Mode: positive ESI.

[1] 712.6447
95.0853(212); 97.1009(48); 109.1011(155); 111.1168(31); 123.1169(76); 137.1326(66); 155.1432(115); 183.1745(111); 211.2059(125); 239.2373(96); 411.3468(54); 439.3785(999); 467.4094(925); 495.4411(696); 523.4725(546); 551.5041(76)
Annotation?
[M+NH4]+ of TG 40:0, C43H82O6 (rule-based lipid annotation). It comes off at 26.0 min.
Peak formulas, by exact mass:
- 551.5041 C35H67O4+
- 523.4725 C33H63O4+
- 495.4411 C31H59O4+
- 467.4094 C29H55O4+
- 439.3785 C27H51O4+
- 411.3468 C25H47O4+
- 239.2373 C16H31O+
- 211.2059 C14H27O+
- 183.1745 C12H23O+
- 155.1432 C10H19O+
- 137.1326 C10H17+
- 123.1169 C9H15+
- 109.1011 C8H13+
- 97.1009 C7H13+
- 95.0853 C7H11+

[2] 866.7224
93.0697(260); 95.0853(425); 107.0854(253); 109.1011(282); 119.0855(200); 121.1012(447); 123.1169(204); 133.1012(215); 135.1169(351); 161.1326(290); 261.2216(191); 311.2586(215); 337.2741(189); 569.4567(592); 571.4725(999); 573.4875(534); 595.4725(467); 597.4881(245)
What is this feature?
Lipid: TG 52:7 (C55H92O6, [M+NH4]+). Only the total of carbons and double bonds is known. It comes off at 26.0 min.
Peak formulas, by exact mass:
- 597.4881 C39H65O4+
- 595.4725 C39H63O4+
- 573.4875 C37H65O4+
- 571.4725 C37H63O4+
- 569.4567 C37H61O4+
- 337.2741 C21H37O3+
- 311.2586 C19H35O3+
- 261.2216 C18H29O+
- 161.1326 C12H17+
- 135.1169 C10H15+
- 133.1012 C10H13+
- 123.1169 C9H15+
- 121.1012 C9H13+
- 119.0855 C9H11+
- 109.1011 C8H13+
- 107.0854 C8H11+
- 95.0853 C7H11+
- 93.0697 C7H9+

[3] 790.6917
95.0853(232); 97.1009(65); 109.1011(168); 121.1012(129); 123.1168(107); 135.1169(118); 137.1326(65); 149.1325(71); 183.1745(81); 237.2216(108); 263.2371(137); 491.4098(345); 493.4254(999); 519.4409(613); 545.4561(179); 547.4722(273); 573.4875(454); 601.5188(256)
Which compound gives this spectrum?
Level 3: TG 46:3 | C49H88O6 | [M+NH4]+. Sum composition; the individual chains are not resolved. It comes off at 26.1 min.
Peak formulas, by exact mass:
- 601.5188 C39H69O4+
- 573.4875 C37H65O4+
- 547.4722 C35H63O4+
- 545.4561 C35H61O4+
- 519.4409 C33H59O4+
- 493.4254 C31H57O4+
- 491.4098 C31H55O4+
- 263.2371 C18H31O+
- 237.2216 C16H29O+
- 183.1745 C12H23O+
- 149.1325 C11H17+
- 137.1326 C10H17+
- 135.1169 C10H15+
- 123.1168 C9H15+
- 121.1012 C9H13+
- 109.1011 C8H13+
- 97.1009 C7H13+
- 95.0853 C7H11+

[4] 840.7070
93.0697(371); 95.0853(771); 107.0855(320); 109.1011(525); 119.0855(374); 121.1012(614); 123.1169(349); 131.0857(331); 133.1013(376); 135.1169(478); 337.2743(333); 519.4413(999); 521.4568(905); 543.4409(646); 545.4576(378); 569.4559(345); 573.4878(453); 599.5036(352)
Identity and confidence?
Level 3: TG 50:6 | C53H90O6 | [M+NH4]+. It comes off at 26.1 min.
Peak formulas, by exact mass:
- 599.5036 C39H67O4+
- 573.4878 C37H65O4+
- 569.4559 C37H61O4+
- 545.4576 C35H61O4+
- 543.4409 C35H59O4+
- 521.4568 C33H61O4+
- 519.4413 C33H59O4+
- 337.2743 C21H37O3+
- 135.1169 C10H15+
- 133.1013 C10H13+
- 131.0857 C10H11+
- 123.1169 C9H15+
- 121.1012 C9H13+
- 119.0855 C9H11+
- 109.1011 C8H13+
- 107.0855 C8H11+
- 95.0853 C7H11+
- 93.0697 C7H9+

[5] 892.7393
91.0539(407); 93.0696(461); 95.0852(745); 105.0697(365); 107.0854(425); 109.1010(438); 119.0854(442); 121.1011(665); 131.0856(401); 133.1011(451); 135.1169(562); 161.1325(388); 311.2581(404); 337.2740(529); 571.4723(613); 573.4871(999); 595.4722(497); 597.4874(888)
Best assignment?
triacylglycerol; TG 54:8; C57H94O6; [M+NH4]+. It comes off at 26.2 min.
Peak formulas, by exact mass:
- 597.4874 C39H65O4+
- 595.4722 C39H63O4+
- 573.4871 C37H65O4+
- 571.4723 C37H63O4+
- 337.2740 C21H37O3+
- 311.2581 C19H35O3+
- 161.1325 C12H17+
- 135.1169 C10H15+
- 133.1011 C10H13+
- 131.0856 C10H11+
- 121.1011 C9H13+
- 119.0854 C9H11+
- 109.1010 C8H13+
- 107.0854 C8H11+
- 105.0697 C8H9+
- 95.0852 C7H11+
- 93.0696 C7H9+
- 91.0539 C7H7+

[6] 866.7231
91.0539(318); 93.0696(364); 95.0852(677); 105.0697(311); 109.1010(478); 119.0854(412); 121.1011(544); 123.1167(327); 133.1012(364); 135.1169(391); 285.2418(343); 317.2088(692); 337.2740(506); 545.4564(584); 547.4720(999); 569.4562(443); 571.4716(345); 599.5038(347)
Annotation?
[M+NH4]+ of TG 52:7, C55H92O6 (rule-based lipid annotation). Only the total of carbons and double bonds is known. It comes off at 26.2 min.
Peak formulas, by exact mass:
- 599.5038 C39H67O4+
- 571.4716 C37H63O4+
- 569.4562 C37H61O4+
- 547.4720 C35H63O4+
- 545.4564 C35H61O4+
- 337.2740 C21H37O3+
- 285.2418 C17H33O3+
- 135.1169 C10H15+
- 133.1012 C10H13+
- 123.1167 C9H15+
- 121.1011 C9H13+
- 119.0854 C9H11+
- 109.1010 C8H13+
- 105.0697 C8H9+
- 95.0852 C7H11+
- 93.0696 C7H9+
- 91.0539 C7H7+

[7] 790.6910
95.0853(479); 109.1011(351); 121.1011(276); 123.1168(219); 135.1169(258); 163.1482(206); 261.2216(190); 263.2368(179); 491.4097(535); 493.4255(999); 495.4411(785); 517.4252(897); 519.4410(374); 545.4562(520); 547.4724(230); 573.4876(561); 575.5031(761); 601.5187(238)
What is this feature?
[M+NH4]+ of TG 46:3, C49H88O6 (rule-based lipid annotation). It comes off at 26.3 min.
Peak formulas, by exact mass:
- 601.5187 C39H69O4+
- 575.5031 C37H67O4+
- 573.4876 C37H65O4+
- 547.4724 C35H63O4+
- 545.4562 C35H61O4+
- 519.4410 C33H59O4+
- 517.4252 C33H57O4+
- 495.4411 C31H59O4+
- 493.4255 C31H57O4+
- 491.4097 C31H55O4+
- 263.2368 C18H31O+
- 261.2216 C18H29O+
- 163.1482 C12H19+
- 135.1169 C10H15+
- 123.1168 C9H15+
- 121.1011 C9H13+
- 109.1011 C8H13+
- 95.0853 C7H11+

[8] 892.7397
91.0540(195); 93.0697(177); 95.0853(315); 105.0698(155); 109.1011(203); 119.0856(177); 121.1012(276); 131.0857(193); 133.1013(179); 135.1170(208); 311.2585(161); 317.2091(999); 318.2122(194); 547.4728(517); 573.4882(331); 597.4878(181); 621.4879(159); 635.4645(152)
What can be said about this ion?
Lipid: TG 54:8 (C57H94O6, [M+NH4]+). It comes off at 26.4 min.
Peak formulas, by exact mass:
- 635.4645 C41H63O5+
- 621.4879 C41H65O4+
- 597.4878 C39H65O4+
- 573.4882 C37H65O4+
- 547.4728 C35H63O4+
- 311.2585 C19H35O3+
- 135.1170 C10H15+
- 133.1013 C10H13+
- 131.0857 C10H11+
- 121.1012 C9H13+
- 119.0856 C9H11+
- 109.1011 C8H13+
- 105.0698 C8H9+
- 95.0853 C7H11+
- 93.0697 C7H9+
- 91.0540 C7H7+

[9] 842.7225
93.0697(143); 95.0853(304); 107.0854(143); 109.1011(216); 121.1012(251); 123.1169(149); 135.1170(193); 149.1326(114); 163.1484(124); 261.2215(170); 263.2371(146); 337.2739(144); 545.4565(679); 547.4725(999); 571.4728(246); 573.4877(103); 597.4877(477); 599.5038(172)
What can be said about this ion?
[M+NH4]+ of TG 50:5, C53H92O6 (rule-based lipid annotation). Sum composition; the individual chains are not resolved. It comes off at 26.4 min.
Peak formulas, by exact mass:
- 599.5038 C39H67O4+
- 597.4877 C39H65O4+
- 573.4877 C37H65O4+
- 571.4728 C37H63O4+
- 547.4725 C35H63O4+
- 545.4565 C35H61O4+
- 337.2739 C21H37O3+
- 263.2371 C18H31O+
- 261.2215 C18H29O+
- 163.1484 C12H19+
- 149.1326 C11H17+
- 135.1170 C10H15+
- 123.1169 C9H15+
- 121.1012 C9H13+
- 109.1011 C8H13+
- 107.0854 C8H11+
- 95.0853 C7H11+
- 93.0697 C7H9+

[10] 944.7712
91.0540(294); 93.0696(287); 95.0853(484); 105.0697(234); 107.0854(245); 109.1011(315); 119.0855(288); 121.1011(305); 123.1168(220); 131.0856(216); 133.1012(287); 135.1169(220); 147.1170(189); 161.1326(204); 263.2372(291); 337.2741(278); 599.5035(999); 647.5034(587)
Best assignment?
Lipid: TG 58:10 (C61H98O6, [M+NH4]+). It comes off at 26.5 min.
Peak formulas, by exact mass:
- 647.5034 C43H67O4+
- 599.5035 C39H67O4+
- 337.2741 C21H37O3+
- 263.2372 C18H31O+
- 161.1326 C12H17+
- 147.1170 C11H15+
- 135.1169 C10H15+
- 133.1012 C10H13+
- 131.0856 C10H11+
- 123.1168 C9H15+
- 121.1011 C9H13+
- 119.0855 C9H11+
- 109.1011 C8H13+
- 107.0854 C8H11+
- 105.0697 C8H9+
- 95.0853 C7H11+
- 93.0696 C7H9+
- 91.0540 C7H7+

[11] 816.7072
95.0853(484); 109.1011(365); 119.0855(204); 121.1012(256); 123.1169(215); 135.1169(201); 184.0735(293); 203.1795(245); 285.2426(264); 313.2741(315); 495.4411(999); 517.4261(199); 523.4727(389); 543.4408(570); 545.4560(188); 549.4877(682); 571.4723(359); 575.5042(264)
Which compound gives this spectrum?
[M+NH4]+ of TG 48:4, C51H90O6 (rule-based lipid annotation). It comes off at 26.6 min.
Peak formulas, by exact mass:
- 575.5042 C37H67O4+
- 571.4723 C37H63O4+
- 549.4877 C35H65O4+
- 545.4560 C35H61O4+
- 543.4408 C35H59O4+
- 523.4727 C33H63O4+
- 517.4261 C33H57O4+
- 495.4411 C31H59O4+
- 313.2741 C19H37O3+
- 285.2426 C17H33O3+
- 203.1795 C15H23+
- 135.1169 C10H15+
- 123.1169 C9H15+
- 121.1012 C9H13+
- 119.0855 C9H11+
- 109.1011 C8H13+
- 95.0853 C7H11+

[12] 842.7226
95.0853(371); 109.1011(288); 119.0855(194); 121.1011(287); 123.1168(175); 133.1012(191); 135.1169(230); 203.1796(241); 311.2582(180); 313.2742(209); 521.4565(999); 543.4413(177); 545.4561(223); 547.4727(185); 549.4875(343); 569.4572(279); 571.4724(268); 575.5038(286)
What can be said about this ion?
[M+NH4]+ of TG 50:5, C53H92O6 (rule-based lipid annotation). Only the total of carbons and double bonds is known. It comes off at 26.6 min.
Peak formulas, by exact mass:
- 575.5038 C37H67O4+
- 571.4724 C37H63O4+
- 569.4572 C37H61O4+
- 549.4875 C35H65O4+
- 547.4727 C35H63O4+
- 545.4561 C35H61O4+
- 543.4413 C35H59O4+
- 521.4565 C33H61O4+
- 313.2742 C19H37O3+
- 311.2582 C19H35O3+
- 203.1796 C15H23+
- 135.1169 C10H15+
- 133.1012 C10H13+
- 123.1168 C9H15+
- 121.1011 C9H13+
- 119.0855 C9H11+
- 109.1011 C8H13+
- 95.0853 C7H11+

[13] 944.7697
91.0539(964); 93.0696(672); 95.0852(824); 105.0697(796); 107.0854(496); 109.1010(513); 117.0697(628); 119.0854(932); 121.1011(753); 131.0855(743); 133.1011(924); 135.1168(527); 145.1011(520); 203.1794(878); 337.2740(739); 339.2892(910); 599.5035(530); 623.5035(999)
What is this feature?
Lipid: TG 58:10 (C61H98O6, [M+NH4]+). Sum composition; the individual chains are not resolved. It comes off at 26.7 min.
Peak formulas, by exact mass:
- 623.5035 C41H67O4+
- 599.5035 C39H67O4+
- 339.2892 C21H39O3+
- 337.2740 C21H37O3+
- 203.1794 C15H23+
- 145.1011 C11H13+
- 135.1168 C10H15+
- 133.1011 C10H13+
- 131.0855 C10H11+
- 121.1011 C9H13+
- 119.0854 C9H11+
- 117.0697 C9H9+
- 109.1010 C8H13+
- 107.0854 C8H11+
- 105.0697 C8H9+
- 95.0852 C7H11+
- 93.0696 C7H9+
- 91.0539 C7H7+

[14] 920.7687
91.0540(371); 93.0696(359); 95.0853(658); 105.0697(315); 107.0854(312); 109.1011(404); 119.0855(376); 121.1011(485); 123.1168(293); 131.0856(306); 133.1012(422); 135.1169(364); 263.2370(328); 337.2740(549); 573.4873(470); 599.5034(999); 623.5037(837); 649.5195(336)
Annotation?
triacylglycerol; TG 56:8; C59H98O6; [M+NH4]+. It comes off at 26.7 min.
Peak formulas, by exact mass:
- 649.5195 C43H69O4+
- 623.5037 C41H67O4+
- 599.5034 C39H67O4+
- 573.4873 C37H65O4+
- 337.2740 C21H37O3+
- 263.2370 C18H31O+
- 135.1169 C10H15+
- 133.1012 C10H13+
- 131.0856 C10H11+
- 123.1168 C9H15+
- 121.1011 C9H13+
- 119.0855 C9H11+
- 109.1011 C8H13+
- 107.0854 C8H11+
- 105.0697 C8H9+
- 95.0853 C7H11+
- 93.0696 C7H9+
- 91.0540 C7H7+

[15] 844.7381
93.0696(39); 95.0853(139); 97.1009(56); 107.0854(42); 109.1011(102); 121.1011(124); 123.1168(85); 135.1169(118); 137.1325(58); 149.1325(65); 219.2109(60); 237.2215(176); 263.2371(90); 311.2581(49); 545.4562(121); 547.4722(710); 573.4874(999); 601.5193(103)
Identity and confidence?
triacylglycerol; TG 50:4; C53H94O6; [M+NH4]+. It comes off at 26.7 min.
Peak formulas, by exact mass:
- 601.5193 C39H69O4+
- 573.4874 C37H65O4+
- 547.4722 C35H63O4+
- 545.4562 C35H61O4+
- 311.2581 C19H35O3+
- 263.2371 C18H31O+
- 237.2215 C16H29O+
- 219.2109 C16H27+
- 149.1325 C11H17+
- 137.1325 C10H17+
- 135.1169 C10H15+
- 123.1168 C9H15+
- 121.1011 C9H13+
- 109.1011 C8H13+
- 107.0854 C8H11+
- 97.1009 C7H13+
- 95.0853 C7H11+

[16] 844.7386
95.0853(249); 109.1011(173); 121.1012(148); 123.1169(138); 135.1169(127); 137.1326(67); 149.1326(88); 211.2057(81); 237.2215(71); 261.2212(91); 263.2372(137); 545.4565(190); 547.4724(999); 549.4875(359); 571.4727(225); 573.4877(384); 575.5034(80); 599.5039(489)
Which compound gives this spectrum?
triacylglycerol; TG 50:4; C53H94O6; [M+NH4]+. Only the total of carbons and double bonds is known. It comes off at 26.9 min.
Peak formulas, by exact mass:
- 599.5039 C39H67O4+
- 575.5034 C37H67O4+
- 573.4877 C37H65O4+
- 571.4727 C37H63O4+
- 549.4875 C35H65O4+
- 547.4724 C35H63O4+
- 545.4565 C35H61O4+
- 263.2372 C18H31O+
- 261.2212 C18H29O+
- 237.2215 C16H29O+
- 211.2057 C14H27O+
- 149.1326 C11H17+
- 137.1326 C10H17+
- 135.1169 C10H15+
- 123.1169 C9H15+
- 121.1012 C9H13+
- 109.1011 C8H13+
- 95.0853 C7H11+

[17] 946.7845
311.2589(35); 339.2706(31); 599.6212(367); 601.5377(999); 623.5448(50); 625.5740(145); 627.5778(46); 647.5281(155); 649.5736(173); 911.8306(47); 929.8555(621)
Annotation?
Ion formula probably C61H104NO6+. It comes off at 27.0 min.
Peak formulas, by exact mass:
- 647.5281 C43H69NO3+•
- 625.5740 C39H77O5+
- 601.5377 C36H73O6+

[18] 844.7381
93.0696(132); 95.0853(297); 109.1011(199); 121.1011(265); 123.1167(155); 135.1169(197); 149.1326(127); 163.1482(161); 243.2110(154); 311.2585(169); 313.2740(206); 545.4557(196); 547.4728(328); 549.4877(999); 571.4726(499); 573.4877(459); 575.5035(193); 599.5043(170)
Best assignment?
Level 3: TG 50:4 | C53H94O6 | [M+NH4]+. It comes off at 27.0 min.
Peak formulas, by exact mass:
- 599.5043 C39H67O4+
- 575.5035 C37H67O4+
- 573.4877 C37H65O4+
- 571.4726 C37H63O4+
- 549.4877 C35H65O4+
- 547.4728 C35H63O4+
- 545.4557 C35H61O4+
- 313.2740 C19H37O3+
- 311.2585 C19H35O3+
- 243.2110 C18H27+
- 163.1482 C12H19+
- 149.1326 C11H17+
- 135.1169 C10H15+
- 123.1167 C9H15+
- 121.1011 C9H13+
- 109.1011 C8H13+
- 95.0853 C7H11+
- 93.0696 C7H9+

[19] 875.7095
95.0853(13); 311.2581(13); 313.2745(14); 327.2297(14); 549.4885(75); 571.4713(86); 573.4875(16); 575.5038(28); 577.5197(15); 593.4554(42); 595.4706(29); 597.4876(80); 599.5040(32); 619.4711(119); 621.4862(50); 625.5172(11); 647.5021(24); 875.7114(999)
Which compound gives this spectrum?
Likely formula C55H96O6 ([M+Na]+, ion C55H96NaO6+). Class: Glycerolipids. Confidence 0.96. It comes off at 27.1 min.
Peak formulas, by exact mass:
- 875.7114 precursor
- 647.5021 C41H68NaO4+
- 619.4711 C39H64NaO4+
- 599.5040 C39H67O4+
- 577.5197 C37H69O4+
- 575.5038 C37H67O4+
- 549.4885 C35H65O4+
- 327.2297 C20H32NaO2+
- 313.2745 C19H37O3+
- 311.2581 C19H35O3+
- 95.0853 C7H11+

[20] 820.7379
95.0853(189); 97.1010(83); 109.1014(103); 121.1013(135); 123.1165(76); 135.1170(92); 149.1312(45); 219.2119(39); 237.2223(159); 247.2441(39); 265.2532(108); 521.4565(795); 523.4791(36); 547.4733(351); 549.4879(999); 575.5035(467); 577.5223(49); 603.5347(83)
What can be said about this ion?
[M+NH4]+ of TG 48:2, C51H94O6 (rule-based lipid annotation). Sum composition; the individual chains are not resolved. It comes off at 27.1 min.
Peak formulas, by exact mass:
- 603.5347 C39H71O4+
- 575.5035 C37H67O4+
- 549.4879 C35H65O4+
- 547.4733 C35H63O4+
- 521.4565 C33H61O4+
- 265.2532 C18H33O+
- 135.1170 C10H15+
- 123.1165 C9H15+
- 121.1013 C9H13+
- 109.1014 C8H13+
- 97.1010 C7H13+
- 95.0853 C7H11+

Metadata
Acquired on: LTQ Velos ETD
Study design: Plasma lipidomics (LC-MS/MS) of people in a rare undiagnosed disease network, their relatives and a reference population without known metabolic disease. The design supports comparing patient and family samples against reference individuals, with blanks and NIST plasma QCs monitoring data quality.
Run type: pooled QC
Method: LC-MS/MS lipidomics positive mode
Dataset: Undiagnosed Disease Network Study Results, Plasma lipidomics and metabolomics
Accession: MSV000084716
